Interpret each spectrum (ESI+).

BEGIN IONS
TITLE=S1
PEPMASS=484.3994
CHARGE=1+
99.0440 100 C5H7O2+
193.1221 76 C12H17O2+
133.1010 72 C10H13+
211.1327 69 C12H19O3+
175.1116 58 C12H15O+
85.0648 51 C5H9O+
101.0597 50 C5H9O2+
113.0596 46 C6H9O2+
147.1167 28 C11H15+
157.1010 20 C12H13+
105.0699 20 C8H9+
151.1117 18 C10H15O+
129.0544 16 C6H9O3+
165.1272 15 C11H17O+
END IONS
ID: Ion formula C28H54NO5+; adduct and structure open. (p = 0.96). Elutes at 8.3 min.

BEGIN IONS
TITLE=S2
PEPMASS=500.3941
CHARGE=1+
209.1172 100 C12H17O3+
167.1066 45 C10H15O2+
81.0700 37 C6H9+
465.3575 36 C28H49O5+ (H2O + NH3 lost)
149.0959 32 C10H13O+
191.1066 28 C12H15O2+
101.0598 19 C5H9O2+
163.1114 18 C11H15O+
129.0545 9 C6H9O3+
121.1013 9 C9H13+
145.1012 7 C11H13+
227.1275 7 C12H19O4+
109.1011 6 C8H13+
95.0852 6 C7H11+
END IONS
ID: Ion formula C28H54NO6+; adduct and structure open. (p = 1.00). Elutes at 8.0 min.

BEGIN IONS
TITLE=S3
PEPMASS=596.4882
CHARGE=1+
183.1013 100 C10H15O3+
195.1013 66 C11H15O3+
167.1062 51 C10H15O2+
277.1793 48 C17H25O3+
153.0908 47 C9H13O2+
165.0911 40 C10H13O2+
295.1902 35 C17H27O4+
213.1118 30 C11H17O4+
125.0958 27 C8H13O+
151.1119 24 C10H15O+
149.0958 23 C10H13O+
209.1171 23 C12H17O3+
133.1012 17 C10H13+
93.0699 16 C7H9+
END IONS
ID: Likely formula C35H62O6 ([M+NH4]+, ion C35H66NO6+). (p = 0.93). Elutes at 8.9 min.

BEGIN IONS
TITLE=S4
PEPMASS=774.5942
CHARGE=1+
89.0598 100 C4H9O2+
133.0859 33 C6H13O3+
85.1013 17 C6H13+
87.0441 13 C4H7O2+
177.1125 10 C8H17O4+
83.0856 5 C6H11+
117.0910 5 C6H13O2+
97.1012 4 C7H13+
774.5837 4 C39H84NO13+ precursor
299.2945 3
131.0701 3
111.1169 2
END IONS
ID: Likely formula C39H80O13 ([M+NH4]+, ion C39H84NO13+). Class: Organooxygen compounds. (p = 0.98). Elutes at 7.4 min.
Candidates for C39H80O13 [M+NH4]+, with the chance of each: CCCCCCCCCCCCCCCOCCOCCOCCOCCOCCOCCOCCOCCOCCOCCOCCOCCO (0.49); other (0.51)

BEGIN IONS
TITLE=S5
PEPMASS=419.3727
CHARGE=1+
89.0597 100
133.0859 23
85.1015 20 C6H13+
195.1224 12 C8H19O5+
177.1136 5
97.1007 5 C7H13+
107.0702 5 C4H11O3+
151.0962 4 C6H15O4+
342.8218 4
83.0858 4
END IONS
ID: Ion formula C24H51O5+; adduct and structure open. Class: Organooxygen compounds. (p = 1.00). Elutes at 8.0 min.

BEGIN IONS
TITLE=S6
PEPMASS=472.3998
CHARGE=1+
95.0491 100 C6H7O+
111.0804 63 C7H11O+
153.0909 36 C9H13O2+
113.0597 11 C6H9O2+
93.0700 6 C7H9+
83.0490 5 C5H7O+
309.2314 3
250.0270 3
81.0701 2
END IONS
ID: The ion is best explained as C27H54NO5+. Elutes at 8.3 min.

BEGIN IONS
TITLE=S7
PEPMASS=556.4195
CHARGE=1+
313.2739 100 C19H37O3+
227.1280 80 C12H19O4+
521.3833 77 C31H53O6+ (H2O + NH3 lost)
163.1118 69 C11H15O+
135.1169 39 C10H15+
283.1547 36 C15H23O5+
95.0854 26 C7H11+
145.1009 19 C11H13+
93.0699 15 C7H9+
181.1219 12 C11H17O2+
81.0701 12 C6H9+
107.0856 12 C8H11+
83.0856 12 C6H11+
85.1013 11 C6H13+
END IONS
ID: Likely formula C31H54O7 ([M+NH4]+, ion C31H58NO7+). Class: Glycerolipids. (p = 0.98). Elutes at 8.0 min.

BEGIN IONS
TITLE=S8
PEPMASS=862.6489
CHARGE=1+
89.0597 100 C4H9O2+
133.0858 44 C6H13O3+
87.0441 19 C4H7O2+
85.1012 18 C6H13+
177.1117 11 C8H17O4+
117.0909 8 C6H13O2+
460.0689 6
299.2907 5
230.0878 5
681.8136 5
80.9434 4
END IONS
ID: Likely formula C43H88O15 ([M+NH4]+, ion C43H92NO15+). Class: Organooxygen compounds. (p = 0.93). Elutes at 7.4 min.
Candidates for C43H88O15 [M+NH4]+, with the chance of each: CCCCCCCCCCCCCCCOCCOCCOCCOCCOCCOCCOCCOCCOCCOCCOCCOCCOCCOCCO (0.30); other (0.70)

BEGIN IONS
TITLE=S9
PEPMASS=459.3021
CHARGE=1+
347.1769 100 C20H28O3P+
291.1143 68 C16H20O3P+
235.0517 58 C12H12O3P+
403.2393 18 C24H36O3P+ (C4H8 lost)
95.0491 3
END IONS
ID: Likely formula C28H43O3P ([M+H]+, ion C28H44O3P+). Class: Benzene and substituted derivatives. (p = 0.90). Elutes at 8.4 min.
Candidates for C28H43O3P [M+H]+, with the chance of each: bis(2,4-ditert-butylphenyl) hydrogen phosphite, CC(C)(C)c1ccc(OP(O)Oc2ccc(C(C)(C)C)cc2C(C)(C)C)c(C(C)(C)C)c1 (0.49); bis(3,5-ditert-butylphenyl) hydrogen phosphite, CC(C)(C)c1cc(OP(O)Oc2cc(C(C)(C)C)cc(C(C)(C)C)c2)cc(C(C)(C)C)c1 (0.03); bis(3,4-ditert-butylphenyl) hydrogen phosphite, CC(C)(C)c1ccc(OP(O)Oc2ccc(C(C)(C)C)c(C(C)(C)C)c2)cc1C(C)(C)C (0.03); other (0.45)

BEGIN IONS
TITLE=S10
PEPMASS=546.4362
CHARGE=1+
313.2738 100 C19H37O3+
125.0960 65 C8H13O+
511.4000 62 C30H55O6+ (H2O + NH3 lost)
273.1692 52 C14H25O5+
97.1012 40 C7H13+
189.1116 30 C9H17O4+
217.1438 29 C11H21O4+
227.1281 27 C12H19O4+
95.0854 19 C7H11+
153.0910 18 C9H13O2+
107.0853 17 C8H11+
83.0856 15 C6H11+
135.0797 14 C9H11O+
85.1013 11 C6H13+
END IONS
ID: Likely formula C30H56O7 ([M+NH4]+, ion C30H60NO7+). Class: Glycerolipids. (p = 1.00). Elutes at 8.5 min.
Candidates for C30H56O7 [M+NH4]+, with the chance of each: CCCCCCCCCCCCCCCC(=O)OCC(CO)OC(=O)CCCCCCCC(=O)OCC (in silico) (0.06); CCCCCCCCCCCCCCCC(=O)OC(CO)COC(=O)CCCCCCCC(=O)OCC (in silico) (0.06); CCCCCCCCCCCCCCCC(=O)OCC(O)COC(=O)CCCCCCCC(=O)OCC (in silico) (0.04); other (0.84)

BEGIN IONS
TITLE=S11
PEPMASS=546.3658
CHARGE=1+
89.0598 100 C4H9O2+
449.3831 69 C25H53O6+ (H3NO3S lost)
133.0858 52 C6H13O3+
85.1012 22 C6H13+
239.1489 21 C10H23O6+
177.1122 11 C8H17O4+
299.2944 6 C19H39O2+
151.0964 6 C6H15O4+
83.0858 5 C6H11+
195.1232 4
97.1006 3
491.8568 3
87.0445 3
99.1169 3
END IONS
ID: Likely formula C25H52O9S ([M+NH4]+, ion C25H56NO9S+). Class: Organic sulfuric acids and derivatives. (p = 0.92). Elutes at 7.4 min.
Candidates for C25H52O9S [M+NH4]+, with the chance of each: CCCCCCCCCCCCCCCOCCOCCOCCOCCOCCOS(=O)(=O)O (0.47); other (0.53)

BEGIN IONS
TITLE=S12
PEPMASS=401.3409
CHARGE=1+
401.3414 100 C27H45O2+ precursor
291.2680 86 C20H35O+
383.3307 18 C27H43O+ (H2O lost)
81.0699 15 C6H9+
95.0854 14 C7H11+
365.3217 11
135.1167 9 C10H15+
175.1124 9 C12H15O+
159.1176 8 C12H15+
83.0857 7 C6H11+
107.0854 7 C8H11+
133.1009 7 C10H13+
151.1122 6 C10H15O+
137.0961 6 C9H13O+
END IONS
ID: Ion formula C27H45O2+; adduct and structure open. (p = 1.00). Elutes at 8.1 min.

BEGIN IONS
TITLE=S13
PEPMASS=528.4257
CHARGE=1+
493.3884 100 C30H53O5+ (H2O + NH3 lost)
209.1170 99 C12H17O3+
149.0958 23 C10H13O+
81.0700 21 C6H9+
191.1066 21 C12H15O2+
167.1065 20 C10H15O2+
163.1116 15 C11H15O+
125.0594 11 C7H9O2+
109.1014 9 C8H13+
101.0598 9 C5H9O2+
107.0854 8 C8H11+
95.0855 7 C7H11+
121.1011 6 C9H13+
93.0698 6 C7H9+
END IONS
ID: Ion formula C30H58NO6+; adduct and structure open. (p = 0.98). Elutes at 8.4 min.

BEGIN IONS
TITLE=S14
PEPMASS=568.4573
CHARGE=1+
183.1015 100 C10H15O3+
195.1015 87 C11H15O3+
167.1065 85 C10H15O2+
153.0910 74 C9H13O2+
165.0911 51 C10H13O2+
149.0962 39 C10H13O+
277.1801 38 C17H25O3+
125.0960 29 C8H13O+
295.1913 29 C17H27O4+
133.1012 27 C10H13+
151.1116 26 C10H15O+
213.1113 26 C11H17O4+
125.0598 23 C7H9O2+
93.0698 20 C7H9+
END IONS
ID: Ion formula C33H62NO6+; adduct and structure open. (p = 0.99). Elutes at 8.5 min.

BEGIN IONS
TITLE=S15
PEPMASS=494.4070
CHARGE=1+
87.0441 100 C4H7O2+
103.0389 11 C4H7O3+
89.0597 10
85.1010 6 C6H13+
103.0757 6 C5H11O2+
112.9229 3
200.9728 3
END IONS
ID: Likely formula C26H52O7 ([M+NH4]+, ion C26H56NO7+). Class: Carboxylic acids and derivatives. (p = 0.96). Elutes at 7.8 min.
Candidates for C26H52O7 [M+NH4]+, with the chance of each: CCCCCCCCCCCCCCOCCOCCOCCOCCOCCOC(C)=O (in silico) (0.16); other (0.84)

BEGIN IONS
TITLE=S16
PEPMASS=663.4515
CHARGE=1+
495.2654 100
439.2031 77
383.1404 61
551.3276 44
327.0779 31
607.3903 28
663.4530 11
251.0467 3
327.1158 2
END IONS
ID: Not annotated. Elutes at 8.7 min.

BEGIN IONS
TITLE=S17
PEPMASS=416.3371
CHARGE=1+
125.0597 100 C7H9O2+
97.0648 95 C6H9O+
143.0703 68 C7H11O3+
95.0855 31 C7H11+
119.0854 20 C9H11+
81.0698 16 C6H9+
109.1012 16 C8H13+
85.1012 15 C6H13+
83.0855 13 C6H11+
239.2363 12 C16H31O+
120.0891 11
399.3091 10 C23H43O5+ (NH3 lost)
115.0755 10 C6H11O2+
123.1172 8 C9H15+
END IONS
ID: Ion formula C23H46NO5+; adduct and structure open. Class: Fatty Acyls. (p = 1.00). Elutes at 7.7 min.

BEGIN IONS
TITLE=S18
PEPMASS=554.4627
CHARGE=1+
89.0597 100
133.0859 46
85.1012 19 C6H13+
537.4352 15 C29H61O8+ (NH3 lost)
177.1120 12
327.2015 9 C14H31O8+
97.1011 5 C7H13+
299.2950 5
117.0908 4 C6H13O2+
87.0441 3 C4H7O2+
343.3192 3
83.0857 3 C6H11+
111.1167 3 C8H15+
99.1169 2 C7H15+
END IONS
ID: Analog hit: Polidocanol | CCCCCCCCCCCCOCCOCCOCCOCCOCCOCCOCCOCCOCCO | [M+NH4]+ | delta -46.0055 | -CH2O2. (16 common, 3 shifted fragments) Ion C29H64NO8+, neutral C29H60O8. The formula is firmer than the structure. Elutes at 7.6 min.

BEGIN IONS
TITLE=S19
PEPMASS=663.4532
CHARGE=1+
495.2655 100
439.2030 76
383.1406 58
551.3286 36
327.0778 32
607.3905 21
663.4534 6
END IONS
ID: Not annotated. Elutes at 8.6 min.

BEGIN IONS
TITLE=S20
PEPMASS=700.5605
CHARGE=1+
89.0597 100 C4H9O2+
133.0859 43 C6H13O3+
85.1012 19 C6H13+
177.1119 15 C8H17O4+
97.1009 9 C7H13+
87.0442 9 C4H7O2+
117.0908 8 C6H13O2+
683.5294 6 C36H75O11+ (NH3 lost)
313.3094 5 C20H41O2+
275.8354 5
384.6564 4
115.1539 4
437.9656 4
121.0437 4
END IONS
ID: Likely formula C36H74O11 ([M+NH4]+, ion C36H78NO11+). Class: Organooxygen compounds. (p = 0.95). Elutes at 7.8 min.
Candidates for C36H74O11 [M+NH4]+, with the chance of each: CCCCCCCCCCCCCCCCOCCOCCOCCOCCOCCOCCOCCOCCOCCOCCO (0.50); other (0.50)

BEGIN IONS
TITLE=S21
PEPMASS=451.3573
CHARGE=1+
201.1636 100 C15H21+
187.1481 80 C14H19+
95.0855 65 C7H11+
391.3358 56 C29H43+ (C2H4O2 lost)
451.3563 46 C31H47O2+ precursor
109.1012 46 C8H13+
121.1011 41 C9H13+
81.0699 38 C6H9+
175.1482 35 C13H19+
133.1011 34 C10H13+
203.1794 34 C15H23+
107.0855 34 C8H11+
119.0854 32 C9H11+
145.1009 29 C11H13+
END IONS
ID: Putatively methyl betulonate (C31H48O3, [M+H-H2O]+): CC12CCC3(C(=O)OC)CCC(C(=C)C)C3C1CCC1C3(C)CCC(=O)C(C)(C)C3CCC12C. Belongs to Lipids and lipid-like molecules / Prenol lipids. Elutes at 8.0 min.

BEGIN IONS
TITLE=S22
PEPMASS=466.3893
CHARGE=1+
133.1010 100 C10H13+
99.0439 73 C5H7O2+
105.0698 50 C8H9+
175.1116 45 C12H15O+
193.1219 41 C12H17O2+
147.1166 41 C11H15+
119.0853 29 C9H11+
157.1011 28 C12H13+
93.0699 16 C7H9+
79.0544 16 C6H7+
101.0597 15 C5H9O2+
91.0544 9 C7H7+
142.0778 8
83.0491 8 C5H7O+
END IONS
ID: Ion formula C28H52NO4+; adduct and structure open. (p = 0.96). Elutes at 8.6 min.

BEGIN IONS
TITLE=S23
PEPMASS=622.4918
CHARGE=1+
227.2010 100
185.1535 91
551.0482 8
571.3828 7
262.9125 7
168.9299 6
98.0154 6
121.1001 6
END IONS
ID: No confident match or formula. Elutes at 8.4 min.

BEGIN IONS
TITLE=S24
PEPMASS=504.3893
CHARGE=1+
213.1121 100 C11H17O4+
313.2743 82 C19H37O3+
83.0857 66 C6H11+
175.0965 61 C8H15O4+
231.1233 61 C11H19O5+
469.3529 51 C27H49O6+ (H2O + NH3 lost)
111.0804 39 C7H11O+
157.0862 35 C8H13O3+
95.0855 18 C7H11+
109.1010 14 C8H13+
85.1014 13 C6H13+
129.0908 10 C7H13O2+
375.1718 9
139.0745 8 C8H11O2+
END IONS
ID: Likely formula C27H50O7 ([M+NH4]+, ion C27H54NO7+). Class: Glycerolipids. (p = 1.00). Elutes at 7.6 min.

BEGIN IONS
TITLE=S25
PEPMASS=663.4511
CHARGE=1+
495.2655 100 C30H40O4P+
439.2031 65 C26H32O4P+
551.3282 43 C34H48O4P+
383.1407 41 C22H24O4P+
607.3901 30 C38H56O4P+ (C4H8 lost)
327.0779 22
663.4556 8 C42H64O4P+ precursor
251.0477 2
END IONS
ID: C42H63O4P, seen as [M+H]+. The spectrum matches Tris(2,4-di-tert-butylphenyl)phosphate, c1c(C(C)(C)C)ccc(OP(=O)(Oc2ccc(C(C)(C)C)cc2C(C)(C)C)Oc2ccc(C(C)(C)C)cc2C(C)(C)C)c1C(C)(C)C (MSI level 2). (Organic acids and derivatives > Organic phosphoric acids and derivatives). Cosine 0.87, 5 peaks. Elutes at 8.6 min.

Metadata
Source given for the study: Homo sapiens
Instrument: Q Exactive
Preparation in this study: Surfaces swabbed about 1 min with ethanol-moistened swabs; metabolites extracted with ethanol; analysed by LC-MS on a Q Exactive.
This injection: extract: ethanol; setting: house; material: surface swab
Title: Homechem LCMS data
